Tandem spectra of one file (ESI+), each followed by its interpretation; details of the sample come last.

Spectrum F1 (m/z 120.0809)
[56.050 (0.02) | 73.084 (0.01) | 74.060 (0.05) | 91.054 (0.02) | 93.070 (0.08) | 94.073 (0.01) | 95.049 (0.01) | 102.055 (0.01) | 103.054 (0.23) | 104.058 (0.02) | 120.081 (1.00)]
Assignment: Ion formula C8H10N+; adduct and structure open. Estimated probability 1.00. RT = 31 s.
Peak assignments: 120.081 C8H10N+ (precursor) | 103.054 C8H7+ loss of NH3 | 93.070 C7H9+ loss of HCN | 91.054 C7H7+ loss of CH3N | 56.050 C3H6N+ loss of C5H4

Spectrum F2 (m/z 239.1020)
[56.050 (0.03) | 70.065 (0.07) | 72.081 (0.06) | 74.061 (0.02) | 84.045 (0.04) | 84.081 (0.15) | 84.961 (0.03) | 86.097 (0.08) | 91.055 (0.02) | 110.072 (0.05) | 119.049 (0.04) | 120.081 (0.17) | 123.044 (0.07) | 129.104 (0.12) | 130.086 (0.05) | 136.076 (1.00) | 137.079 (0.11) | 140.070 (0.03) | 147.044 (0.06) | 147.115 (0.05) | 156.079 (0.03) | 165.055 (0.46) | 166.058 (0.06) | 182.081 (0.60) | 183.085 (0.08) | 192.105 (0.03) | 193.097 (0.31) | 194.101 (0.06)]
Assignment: C11H14N2O4, seen as [M+H]+. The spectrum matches Gly-Tyr, NCC(=O)NC(Cc1ccc(O)cc1)C(=O)O (MSI level 2). Regioisomers cannot be ruled out by MS2. Belongs to Organic acids and derivatives > Carboxylic acids and derivatives. RT = 33 s.
Peak assignments: 193.097 C10H13N2O2+ loss of CH2O2 | 182.081 C9H12NO3+ from *NC(Cc1ccc(O)cc1)C(=O)O | 165.055 C9H9O3+ from *C(Cc1ccc(O)cc1)C(=O)O | 147.044 C9H7O2+ loss of C2H8N2O2 | 140.070 C7H10NO2+ loss of C4H5NO2 | 136.076 C8H10NO+ tyrosine immonium | 130.086 C6H12NO2+ | 123.044 C7H7O2+ | 120.081 C8H10N+ phenylalanine immonium | 119.049 C8H7O+ | 91.055 C7H7+ benzyl/tropylium | 86.097 C5H12N+ | 84.081 C5H10N+ | 72.081 C4H10N+ | 70.065 C4H8N+

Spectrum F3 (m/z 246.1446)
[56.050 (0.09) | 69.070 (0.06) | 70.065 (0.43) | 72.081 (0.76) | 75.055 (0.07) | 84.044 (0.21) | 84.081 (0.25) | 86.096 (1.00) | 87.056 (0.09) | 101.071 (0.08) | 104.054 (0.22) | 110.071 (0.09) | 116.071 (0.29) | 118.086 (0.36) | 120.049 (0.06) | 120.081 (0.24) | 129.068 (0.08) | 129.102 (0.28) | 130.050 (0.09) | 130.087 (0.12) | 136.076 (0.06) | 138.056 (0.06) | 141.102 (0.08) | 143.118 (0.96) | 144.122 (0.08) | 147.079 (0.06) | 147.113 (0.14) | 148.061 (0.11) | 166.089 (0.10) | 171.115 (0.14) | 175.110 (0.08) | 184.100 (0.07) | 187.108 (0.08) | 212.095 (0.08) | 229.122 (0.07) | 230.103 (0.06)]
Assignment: C10H20N3O4+; most likely C10H19N3O4 as [M+H]+. No structure assigned. Class: Carboxylic acids and derivatives. Estimated probability 0.99. RT = 33 s.
Candidates for C10H19N3O4 [M+H]+, with the chance of each: Gly-Leu-Gly, CC(C)CC(NC(=O)CN)C(=O)NCC(=O)O (0.10) | Gly-Ile-Gly, CCC(C)C(NC(=O)CN)C(=O)NCC(=O)O (0.06) | other (0.84)
Peak assignments: 187.108 C8H15N2O3+ loss of C2H5NO | 148.061 C5H10NO4+ loss of C5H10N2 | 147.113 C6H15N2O2+ loss of C4H5NO2 | 143.118 C7H15N2O+ | 141.102 C7H13N2O+ | 138.056 C7H8NO2+ | 136.076 C8H10NO+ | 130.087 C6H12NO2+ | 130.050 C5H8NO3+ | 129.102 C6H13N2O+ | 120.081 C8H10N+ | 118.086 C5H12NO2+ | 116.071 C5H10NO2+ | 110.071 C5H8N3+ | 101.071 C4H9N2O+ | 87.056 C3H7N2O+ | 86.096 C5H12N+ | 84.081 C5H10N+ | 84.044 C4H6NO+ | 75.055 C2H7N2O+ | 72.081 C4H10N+ | 70.065 C4H8N+ | 69.070 C5H9+ | 56.050 C3H6N+

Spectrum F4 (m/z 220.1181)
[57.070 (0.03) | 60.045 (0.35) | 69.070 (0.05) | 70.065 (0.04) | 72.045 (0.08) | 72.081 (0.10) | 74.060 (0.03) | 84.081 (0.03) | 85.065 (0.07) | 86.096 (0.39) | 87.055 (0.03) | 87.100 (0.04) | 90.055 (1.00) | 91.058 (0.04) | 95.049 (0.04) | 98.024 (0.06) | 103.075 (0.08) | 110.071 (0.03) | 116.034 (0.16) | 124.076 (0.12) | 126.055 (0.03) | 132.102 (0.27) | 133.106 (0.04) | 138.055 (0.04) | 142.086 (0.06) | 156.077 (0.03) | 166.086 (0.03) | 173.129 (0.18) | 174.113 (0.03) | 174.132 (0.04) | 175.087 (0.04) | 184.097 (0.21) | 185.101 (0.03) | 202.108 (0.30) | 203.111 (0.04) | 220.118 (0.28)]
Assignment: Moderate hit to pantothenic acid, CC(C)(CO)C(O)C(=O)NCCC(=O)O; C9H17NO5 as [M+H]+. The formula is firmer than the structure. Belongs to Organooxygen compounds. RT = 34 s.
Peak assignments: 220.118 C9H18NO5+ (precursor) | 202.108 C9H16NO4+ loss of H2O | 184.097 C9H14NO3+ loss of 2 H2O | 174.113 C8H16NO3+ loss of CH2O2 | 166.086 C9H12NO2+ loss of 3 H2O | 142.086 C7H12NO2+ loss of C2H6O3 | 124.076 C7H10NO+ loss of C2H8O4 | 116.034 C4H6NO3+ | 103.075 C5H11O2+ | 98.024 C4H4NO2+ | 95.049 C6H7O+ | 90.055 C3H8NO2+ | 86.096 C5H12N+ | 85.065 C5H9O+ | 72.045 C3H6NO+ | 69.070 C5H9+ | 57.070 C4H9+

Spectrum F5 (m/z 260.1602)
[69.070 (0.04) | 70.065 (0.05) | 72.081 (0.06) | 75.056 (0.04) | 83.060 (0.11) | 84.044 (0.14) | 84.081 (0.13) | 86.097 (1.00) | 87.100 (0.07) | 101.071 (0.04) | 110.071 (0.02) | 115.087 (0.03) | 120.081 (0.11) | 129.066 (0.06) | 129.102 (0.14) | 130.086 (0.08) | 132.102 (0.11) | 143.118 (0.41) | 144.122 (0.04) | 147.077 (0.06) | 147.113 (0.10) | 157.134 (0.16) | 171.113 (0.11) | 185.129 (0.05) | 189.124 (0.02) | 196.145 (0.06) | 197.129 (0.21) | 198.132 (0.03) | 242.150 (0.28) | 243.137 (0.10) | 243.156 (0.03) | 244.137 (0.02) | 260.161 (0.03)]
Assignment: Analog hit: Gly-Ile | CCC(C)C(NC(=O)CN)C(=O)O | [M+H]+ | delta +71.0371 | +C3H5NO. Likely C11H21N3O4, observed as [M+H]+. Treat the relationship as a lead only. RT = 35 s.
Peak assignments: 260.161 C11H22N3O4+ (precursor) | 242.150 C11H20N3O3+ loss of H2O | 197.129 C10H17N2O2+ loss of CH5NO2 | 189.124 C8H17N2O3+ loss of C3H5NO | 171.113 C8H15N2O2+ loss of C3H7NO2 | 157.134 C8H17N2O+ | 147.113 C6H15N2O2+ | 143.118 C7H15N2O+ | 132.102 C6H14NO2+ | 130.086 C6H12NO2+ | 129.102 C6H13N2O+ | 120.081 C8H10N+ | 115.087 C5H11N2O+ | 110.071 C5H8N3+ | 86.097 C5H12N+ | 84.081 C5H10N+ | 84.044 C4H6NO+ | 75.056 C2H7N2O+ | 72.081 C4H10N+ | 70.065 C4H8N+ | 69.070 C5H9+

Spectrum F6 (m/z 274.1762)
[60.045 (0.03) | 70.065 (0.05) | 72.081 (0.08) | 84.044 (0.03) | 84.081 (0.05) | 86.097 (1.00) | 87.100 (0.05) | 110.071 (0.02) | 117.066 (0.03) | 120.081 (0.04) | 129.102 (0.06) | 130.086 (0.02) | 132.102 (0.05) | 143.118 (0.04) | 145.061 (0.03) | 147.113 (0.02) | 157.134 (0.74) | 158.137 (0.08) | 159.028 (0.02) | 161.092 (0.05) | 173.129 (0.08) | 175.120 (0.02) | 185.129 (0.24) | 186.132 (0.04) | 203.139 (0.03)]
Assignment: C12H24N3O4+; most likely C12H23N3O4 as [M+H]+. No structure assigned. Class: Polypeptides. Estimated probability 0.98. RT = 37 s.
Candidates for C12H23N3O4 [M+H]+, with the chance of each: Ile-Ala-Ala, CCC(C)C(N)C(=O)NC(C)C(=O)NC(C)C(=O)O (0.15) | Leu-Ala-Ala, CC(C)CC(N)C(=O)NC(C)C(=O)NC(C)C(=O)O (0.11) | other (0.74)
Peak assignments: 185.129 C9H17N2O2+ loss of C3H7NO2 | 173.129 C8H17N2O2+ | 161.092 C6H13N2O3+ | 157.134 C8H17N2O+ | 132.102 C6H14NO2+ | 129.102 C6H13N2O+ | 120.081 C8H10N+ | 86.097 C5H12N+ | 84.081 C5H10N+ | 72.081 C4H10N+ | 70.065 C4H8N+

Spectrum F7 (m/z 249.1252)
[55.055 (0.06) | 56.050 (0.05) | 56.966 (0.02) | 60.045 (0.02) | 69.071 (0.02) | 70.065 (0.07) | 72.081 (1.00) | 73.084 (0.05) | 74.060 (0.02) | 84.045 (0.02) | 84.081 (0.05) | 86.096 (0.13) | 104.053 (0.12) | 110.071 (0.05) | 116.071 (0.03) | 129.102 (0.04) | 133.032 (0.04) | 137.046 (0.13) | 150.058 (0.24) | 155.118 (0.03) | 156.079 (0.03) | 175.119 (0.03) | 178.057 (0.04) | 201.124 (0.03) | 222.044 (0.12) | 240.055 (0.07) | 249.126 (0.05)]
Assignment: [M+H]+ of C10H20N2O3S; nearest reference CSCCC(NC(=O)C(N)C(C)C)C(=O)O, or a close isomer. Class: Carboxylic acids and derivatives. RT = 37 s.
Peak assignments: 249.126 C10H21N2O3S+ (precursor) | 201.124 C9H17N2O3+ loss of CH4S | 155.118 C8H15N2O+ loss of C2H6O2S | 150.058 C5H12NO2S+ loss of C5H9NO | 133.032 C5H9O2S+ | 104.053 C4H10NS+ | 86.096 C5H12N+ | 84.081 C5H10N+ | 84.045 C4H6NO+ | 72.081 C4H10N+ | 70.065 C4H8N+ | 69.071 C5H9+ | 56.050 C3H6N+ | 55.055 C4H7+

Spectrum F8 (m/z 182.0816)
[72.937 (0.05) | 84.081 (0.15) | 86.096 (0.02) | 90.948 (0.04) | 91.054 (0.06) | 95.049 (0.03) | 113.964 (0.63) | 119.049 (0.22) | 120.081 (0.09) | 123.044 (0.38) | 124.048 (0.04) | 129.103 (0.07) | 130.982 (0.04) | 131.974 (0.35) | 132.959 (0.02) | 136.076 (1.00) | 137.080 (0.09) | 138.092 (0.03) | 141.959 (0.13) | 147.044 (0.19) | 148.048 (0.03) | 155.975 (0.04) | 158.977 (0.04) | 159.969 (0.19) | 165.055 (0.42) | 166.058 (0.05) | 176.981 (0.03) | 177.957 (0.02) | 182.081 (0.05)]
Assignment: [M+H]+ of C9H11NO3: Tyrosine, NC(Cc1ccc(O)cc1)C(=O)O. Class: Carboxylic acids and derivatives. Estimated probability 0.93. RT = 40 s.
Candidates for C9H11NO3 [M+H]+, with the chance of each: Tyrosine, NC(Cc1ccc(O)cc1)C(=O)O (0.93) | other (0.07)
Peak assignments: 182.081 C9H12NO3+ (precursor) | 165.055 C9H9O3+ loss of NH3 | 147.044 C9H7O2+ loss of H2O + NH3 | 136.076 C8H10NO+ tyrosine immonium | 123.044 C7H7O2+ loss of C2H5NO | 120.081 C8H10N+ phenylalanine immonium | 119.049 C8H7O+ loss of CH5NO2 | 91.054 C7H7+ benzyl/tropylium | 84.081 C5H10N+ loss of C4H2O3

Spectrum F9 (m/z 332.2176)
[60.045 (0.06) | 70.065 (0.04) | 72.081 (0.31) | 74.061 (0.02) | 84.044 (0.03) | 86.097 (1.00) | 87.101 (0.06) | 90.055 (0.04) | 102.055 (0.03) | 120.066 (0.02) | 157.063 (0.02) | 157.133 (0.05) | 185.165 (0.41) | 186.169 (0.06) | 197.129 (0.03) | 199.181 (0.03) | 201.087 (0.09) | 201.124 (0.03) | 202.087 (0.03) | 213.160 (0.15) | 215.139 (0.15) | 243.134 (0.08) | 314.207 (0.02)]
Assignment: C15H30N3O5+; most likely C15H29N3O5 as [M+H]+. No structure assigned. Estimated probability 0.98. RT = 41 s.
Candidates for C15H29N3O5 [M+H]+, with the chance of each: Leu-Val-Thr, CC(C)CC(N)C(=O)NC(C(=O)NC(C(=O)O)C(C)O)C(C)C (0.09) | Ile-Val-Thr, CCC(C)C(N)C(=O)NC(C(=O)NC(C(=O)O)C(C)O)C(C)C (0.03) | other (0.88)
Peak assignments: 243.134 C11H19N2O4+ loss of C4H11NO | 215.139 C10H19N2O3+ | 213.160 C11H21N2O2+ | 201.087 C8H13N2O4+ | 185.165 C10H21N2O+ | 157.133 C8H17N2O+ | 86.097 C5H12N+ | 72.081 C4H10N+ | 60.045 C2H6NO+

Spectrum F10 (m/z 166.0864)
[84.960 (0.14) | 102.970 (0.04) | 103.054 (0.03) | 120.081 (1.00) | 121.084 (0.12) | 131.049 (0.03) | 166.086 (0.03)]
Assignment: Ion formula C9H12NO2+; adduct and structure open. Class: Carboxylic acids and derivatives. May be an in-source fragment. Estimated probability 1.00. RT = 42 s.
Peak assignments: 166.086 C9H12NO2+ (precursor) | 120.081 C8H10N+ loss of CH2O2

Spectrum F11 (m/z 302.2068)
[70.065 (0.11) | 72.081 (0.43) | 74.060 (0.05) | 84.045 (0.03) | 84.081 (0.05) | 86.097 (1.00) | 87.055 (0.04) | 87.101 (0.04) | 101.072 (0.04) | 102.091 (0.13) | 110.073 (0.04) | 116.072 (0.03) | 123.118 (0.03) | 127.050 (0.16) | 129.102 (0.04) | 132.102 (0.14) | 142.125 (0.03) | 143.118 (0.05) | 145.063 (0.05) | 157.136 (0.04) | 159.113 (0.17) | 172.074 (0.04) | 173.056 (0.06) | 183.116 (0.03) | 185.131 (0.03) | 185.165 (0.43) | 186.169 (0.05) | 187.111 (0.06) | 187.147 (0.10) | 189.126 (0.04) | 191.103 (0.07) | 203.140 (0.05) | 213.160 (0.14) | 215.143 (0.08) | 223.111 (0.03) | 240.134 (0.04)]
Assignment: C14H28N3O4+; most likely C14H27N3O4 as [M+H]+. No structure assigned. Class: Polypeptides. Estimated probability 0.99. RT = 43 s.
Candidates for C14H27N3O4 [M+H]+, with the chance of each: Ile-Val-Ala, CCC(C)C(N)C(=O)NC(C(=O)NC(C)C(=O)O)C(C)C (0.06) | Val-Ile-Ala, CCC(C)C(NC(=O)C(N)C(C)C)C(=O)NC(C)C(=O)O (0.04) | other (0.90)
Peak assignments: 240.134 C11H18N3O3+ loss of C3H10O | 213.160 C11H21N2O2+ loss of C3H7NO2 | 203.140 C9H19N2O3+ loss of C5H9NO | 191.103 C7H15N2O4+ | 185.165 C10H21N2O+ | 173.056 C6H9N2O4+ | 159.113 C7H15N2O2+ | 143.118 C7H15N2O+ | 132.102 C6H14NO2+ | 127.050 C5H7N2O2+ | 102.091 C5H12NO+ | 86.097 C5H12N+ | 84.081 C5H10N+ | 74.060 C3H8NO+ | 72.081 C4H10N+ | 70.065 C4H8N+

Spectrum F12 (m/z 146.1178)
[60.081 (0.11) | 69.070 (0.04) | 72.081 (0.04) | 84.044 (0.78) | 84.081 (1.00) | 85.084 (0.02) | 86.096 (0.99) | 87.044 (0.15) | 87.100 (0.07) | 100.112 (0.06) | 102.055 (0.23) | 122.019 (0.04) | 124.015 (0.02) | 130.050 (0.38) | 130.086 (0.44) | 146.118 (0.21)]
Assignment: Ion formula C7H16NO2+; adduct and structure open. Class: Carboxylic acids and derivatives. Estimated probability 1.00. RT = 43 s.
Peak assignments: 146.118 C7H16NO2+ (precursor) | 130.086 C6H12NO2+ loss of CH4 | 102.055 C4H8NO2+ loss of C3H8 | 100.112 C6H14N+ loss of CH2O2 | 87.044 C4H7O2+ loss of C3H9N | 86.096 C5H12N+ loss of C2H4O2 | 84.081 C5H10N+ loss of C2H6O2 | 84.044 C4H6NO+ loss of C3H10O | 72.081 C4H10N+ loss of C3H6O2 | 69.070 C5H9+ loss of C2H7NO2 | 60.081 C3H10N+ loss of C4H6O2

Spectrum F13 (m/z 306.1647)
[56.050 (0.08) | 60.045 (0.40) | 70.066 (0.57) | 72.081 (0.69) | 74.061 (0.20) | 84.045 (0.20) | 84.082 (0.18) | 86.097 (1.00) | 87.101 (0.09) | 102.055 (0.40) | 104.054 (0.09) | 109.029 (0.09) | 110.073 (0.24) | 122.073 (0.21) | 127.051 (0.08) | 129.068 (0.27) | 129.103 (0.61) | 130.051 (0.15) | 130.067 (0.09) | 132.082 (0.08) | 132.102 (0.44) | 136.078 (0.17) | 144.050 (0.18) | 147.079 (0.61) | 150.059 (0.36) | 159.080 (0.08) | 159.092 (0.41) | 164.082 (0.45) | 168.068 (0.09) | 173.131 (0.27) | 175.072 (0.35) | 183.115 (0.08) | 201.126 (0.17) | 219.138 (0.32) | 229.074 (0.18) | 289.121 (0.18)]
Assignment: C12H24N3O6+; most likely C12H23N3O6 as [M+H]+. No structure assigned. Estimated probability 0.95. RT = 44 s.
Candidates for C12H23N3O6 [M+H]+, with the chance of each: Ser-Ser-Ile, CCC(C)C(NC(=O)C(CO)NC(=O)C(N)CO)C(=O)O (0.11) | Ser-Ser-Leu, CC(C)CC(NC(=O)C(CO)NC(=O)C(N)CO)C(=O)O (0.07) | other (0.82)
Peak assignments: 175.072 C6H11N2O4+ | 164.082 C8H10N3O+ | 159.092 C10H11N2+ | 159.080 C11H11O+ | 147.079 C8H9N3+• | 132.102 C6H14NO2+ | 130.051 C5H8NO3+ | 129.103 C6H13N2O+ | 127.051 C5H7N2O2+ | 122.073 C8H10O+• | 109.029 C6H5O2+ | 102.055 C4H8NO2+ | 86.097 C5H12N+ | 84.082 C5H10N+ | 84.045 C4H6NO+ | 74.061 C3H8NO+ | 72.081 C4H10N+ | 70.066 C4H8N+ | 60.045 C2H6NO+ | 56.050 C3H6N+

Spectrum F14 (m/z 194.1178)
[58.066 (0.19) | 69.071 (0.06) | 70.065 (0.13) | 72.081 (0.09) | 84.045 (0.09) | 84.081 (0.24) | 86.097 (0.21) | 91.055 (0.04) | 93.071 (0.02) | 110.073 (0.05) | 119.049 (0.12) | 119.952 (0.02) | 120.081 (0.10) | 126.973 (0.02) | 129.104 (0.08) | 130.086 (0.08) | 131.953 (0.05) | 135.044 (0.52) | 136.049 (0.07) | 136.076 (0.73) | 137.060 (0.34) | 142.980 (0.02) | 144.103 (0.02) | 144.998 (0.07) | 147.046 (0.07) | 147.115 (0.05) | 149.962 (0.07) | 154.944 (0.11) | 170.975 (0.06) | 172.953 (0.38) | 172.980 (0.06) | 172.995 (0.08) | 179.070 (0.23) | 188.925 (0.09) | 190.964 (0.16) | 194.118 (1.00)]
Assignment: Ion formula C11H16NO2+; adduct and structure open. Estimated probability 0.98. RT = 44 s.
Peak assignments: 194.118 C11H16NO2+ (precursor) | 137.060 C8H9O2+ loss of C3H7N | 136.076 C8H10NO+ loss of C3H6O | 135.044 C8H7O2+ loss of C3H9N | 130.086 C6H12NO2+ loss of C5H4 | 120.081 C8H10N+ loss of C3H6O2 | 119.049 C8H7O+ loss of C3H9NO | 91.055 C7H7+ | 86.097 C5H12N+ | 84.081 C5H10N+ | 84.045 C4H6NO+ | 72.081 C4H10N+ | 70.065 C4H8N+ | 69.071 C5H9+ | 58.066 C3H8N+

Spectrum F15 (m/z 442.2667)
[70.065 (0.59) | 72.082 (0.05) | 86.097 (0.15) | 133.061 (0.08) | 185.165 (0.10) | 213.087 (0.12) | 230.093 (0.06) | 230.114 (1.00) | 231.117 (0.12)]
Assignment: C20H36N5O6+; most likely C20H35N5O6 as [M+H]+. No structure assigned. Estimated probability 0.99. RT = 45 s.
Candidates for C20H35N5O6 [M+H]+, with the chance of each: CC(C)CC(N)C(=O)NC(C(=O)N1CCCC1C(=O)NC(CC(N)=O)C(=O)O)C(C)C (in silico) (0.07) | CCC(C)C(N)C(=O)NC(C(=O)N1CCCC1C(=O)NC(CC(N)=O)C(=O)O)C(C)C (in silico) (0.04) | other (0.89)
Peak assignments: 230.114 C9H16N3O4+ | 230.093 C12H12N3O2+ | 213.087 C9H13N2O4+ | 185.165 C10H21N2O+ | 133.061 C4H9N2O3+ | 86.097 C5H12N+ | 72.082 C4H10N+ | 70.065 C4H8N+

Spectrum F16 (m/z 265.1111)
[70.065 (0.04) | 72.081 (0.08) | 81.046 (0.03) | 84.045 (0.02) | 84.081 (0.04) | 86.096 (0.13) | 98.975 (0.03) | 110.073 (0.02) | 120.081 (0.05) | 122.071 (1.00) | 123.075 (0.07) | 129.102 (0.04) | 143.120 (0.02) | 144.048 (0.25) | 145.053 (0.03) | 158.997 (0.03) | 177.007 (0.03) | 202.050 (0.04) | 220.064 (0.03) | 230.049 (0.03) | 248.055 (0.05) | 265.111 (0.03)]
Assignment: Ion formula C12H17N4OS+; adduct and structure open. Class: Diazines. Estimated probability 1.00. RT = 46 s.
Peak assignments: 265.111 C12H17N4OS+ (precursor) | 144.048 C6H10NOS+ | 122.071 C6H8N3+ | 120.081 C8H10N+ | 86.096 C5H12N+ | 72.081 C4H10N+ | 70.065 C4H8N+

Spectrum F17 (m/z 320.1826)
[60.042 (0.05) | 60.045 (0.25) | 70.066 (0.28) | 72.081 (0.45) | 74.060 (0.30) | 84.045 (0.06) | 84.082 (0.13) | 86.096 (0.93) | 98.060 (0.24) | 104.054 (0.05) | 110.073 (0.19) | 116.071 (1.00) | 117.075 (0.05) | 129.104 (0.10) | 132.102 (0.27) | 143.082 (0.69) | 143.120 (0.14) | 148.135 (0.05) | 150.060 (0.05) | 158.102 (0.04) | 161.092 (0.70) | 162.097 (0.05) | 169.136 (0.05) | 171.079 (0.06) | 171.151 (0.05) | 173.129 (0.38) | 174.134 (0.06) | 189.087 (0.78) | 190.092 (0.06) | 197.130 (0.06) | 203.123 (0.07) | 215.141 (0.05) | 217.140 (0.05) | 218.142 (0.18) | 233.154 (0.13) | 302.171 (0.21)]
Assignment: C13H26N3O6+; most likely C13H25N3O6 as [M+H]+. No structure assigned. Class: Carboxylic acids and derivatives. Estimated probability 0.98. RT = 47 s.
Candidates for C13H25N3O6 [M+H]+, with the chance of each: Ser-Thr-Ile, CCC(C)C(NC(=O)C(NC(=O)C(N)CO)C(C)O)C(=O)O (0.11) | Ser-Thr-Leu, CC(C)CC(NC(=O)C(NC(=O)C(N)CO)C(C)O)C(=O)O (0.09) | other (0.80)
Peak assignments: 302.171 C13H24N3O5+ loss of H2O | 189.087 C7H13N2O4+ | 173.129 C8H17N2O2+ | 161.092 C6H13N2O3+ | 143.082 C6H11N2O2+ | 132.102 C6H14NO2+ | 116.071 C5H10NO2+ | 98.060 C5H8NO+ | 86.096 C5H12N+ | 84.082 C5H10N+ | 84.045 C4H6NO+ | 74.060 C3H8NO+ | 72.081 C4H10N+ | 70.066 C4H8N+ | 60.045 C2H6NO+

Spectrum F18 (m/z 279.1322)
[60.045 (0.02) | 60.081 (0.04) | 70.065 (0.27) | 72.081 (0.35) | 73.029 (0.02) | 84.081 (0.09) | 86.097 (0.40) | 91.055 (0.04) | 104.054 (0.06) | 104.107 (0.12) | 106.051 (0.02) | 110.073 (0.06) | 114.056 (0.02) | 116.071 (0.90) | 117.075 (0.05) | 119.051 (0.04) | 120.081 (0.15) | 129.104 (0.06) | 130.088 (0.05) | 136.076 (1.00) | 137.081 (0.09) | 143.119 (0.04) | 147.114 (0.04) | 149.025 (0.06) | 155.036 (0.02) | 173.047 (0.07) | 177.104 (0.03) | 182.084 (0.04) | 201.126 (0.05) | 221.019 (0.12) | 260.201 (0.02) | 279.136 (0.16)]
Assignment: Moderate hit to tyrosyl-proline, NC(Cc1ccc(O)cc1)C(=O)N1CCCC1C(=O)O; C14H18N2O4 as [M+H]+. The formula is firmer than the structure. Compound class: Organic acids and derivatives / Carboxylic acids and derivatives. RT = 48 s.
Peak assignments: 279.136 C14H19N2O4+ (precursor) | 136.076 C8H10NO+ | 120.081 C8H10N+ | 116.071 C5H10NO2+ | 114.056 C5H8NO2+ | 91.055 C7H7+ | 86.097 C5H12N+ | 84.081 C5H10N+ | 72.081 C4H10N+ | 70.065 C4H8N+

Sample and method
Organism or sample type: Mus musculus
MS platform: Q-Exactive
Preparation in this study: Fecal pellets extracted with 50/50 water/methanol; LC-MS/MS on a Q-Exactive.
Extract: 50/50 water/methanol
Setting: In chamber
Genotype: LDLR knockout
Treatment: intermittent hypoxia (IHH)
Cage: 1
Material: feces
Dose: 8 weeks
Time: collection 4
Medium: high-fat diet
Latitude and longitude as deposited: 32.84 N, 117.26 W
Project: Mouse Fecal Metabolites
